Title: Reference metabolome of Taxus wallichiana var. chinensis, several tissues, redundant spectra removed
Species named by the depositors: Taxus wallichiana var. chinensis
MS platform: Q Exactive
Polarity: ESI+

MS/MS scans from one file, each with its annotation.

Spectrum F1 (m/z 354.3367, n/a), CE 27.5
(55.0551,20.6) [C4H7+]
(57.0708,40.5) [C4H9+]
(67.0549,23.8) [C5H7+]
(69.0706,72.1) [C5H9+]
(71.0863,16.6) [C5H11+]
(81.0705,80.9) [C6H9+]
(83.0863,77.4) [C6H11+]
(92.0957,10.6)
(93.0704,14.8) [C7H9+]
(95.0860,70.0) [C7H11+]
(97.1016,58.0) [C7H13+]
(109.1018,16.1) [C8H13+]
(111.1169,18.2) [C8H15+]
(179.9527,10.3)
(274.1904,11.0)
(319.2993,24.5) [C22H39O+ (loss of H2O + NH3)]
(320.1256,10.2)
(336.3245,12.7)
(354.3372,100.0) [C22H44NO2+ (precursor)]
-> Ion formula C22H44NO2+; adduct and structure open. Estimated probability 1.00.

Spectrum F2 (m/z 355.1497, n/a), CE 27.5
(124.0394,2.7)
(151.0757,3.7)
(162.0914,2.5)
(178.0858,2.2)
(179.0708,3.8)
(190.0497,11.0) [C10H8NO3+]
(206.0451,3.5)
(206.0811,16.5) [C11H12NO3+]
(254.0654,3.1)
(338.1231,100.0) [C16H20NO7+ (loss of NH3)]
(355.1497,7.0) [C16H23N2O7+ (precursor)]
-> Best ion formula, uncertain: C16H23N2O7+. Estimated probability 0.81.

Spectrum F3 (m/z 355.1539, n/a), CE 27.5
(91.0547,13.1) [C7H7+]
(105.0704,11.4) [C8H9+]
(107.0497,10.0) [C7H7O+]
(129.0701,15.2) [C10H9+]
(131.0495,6.5) [C9H7O+]
(135.0804,13.8) [C9H11O+]
(137.0598,16.3) [C8H9O2+]
(147.0804,11.0) [C10H11O+]
(151.0751,6.4) [C9H11O2+]
(157.0644,11.0) [C11H9O+]
(161.0596,100.0) [C10H9O2+]
(161.0962,10.9) [C11H13O+]
(163.0756,15.9) [C10H11O2+]
(174.0676,10.7) [C11H10O2+•]
(175.0754,74.8) [C11H11O2+]
(189.0910,37.6) [C12H13O2+]
(207.1013,11.4) [C12H15O3+]
(219.0810,5.0) [C16H11O+]
(249.0910,11.5) [C17H13O2+]
(251.1064,23.3) [C17H15O2+]
(277.0867,15.8) [C18H13O3+ (loss of C3H10O2)]
(277.1208,6.3)
(279.1006,5.7)
(305.1178,6.2) [C20H17O3+ (loss of CH6O2)]
(309.1121,11.6) [C19H17O4+ (loss of C2H6O)]
(311.1274,45.3) [C19H19O4+ (loss of C2H4O)]
(337.1422,20.7)
(355.1526,54.6) [C21H23O5+ (precursor)]
-> Ion formula C21H23O5+; adduct and structure open. Estimated probability 1.00.
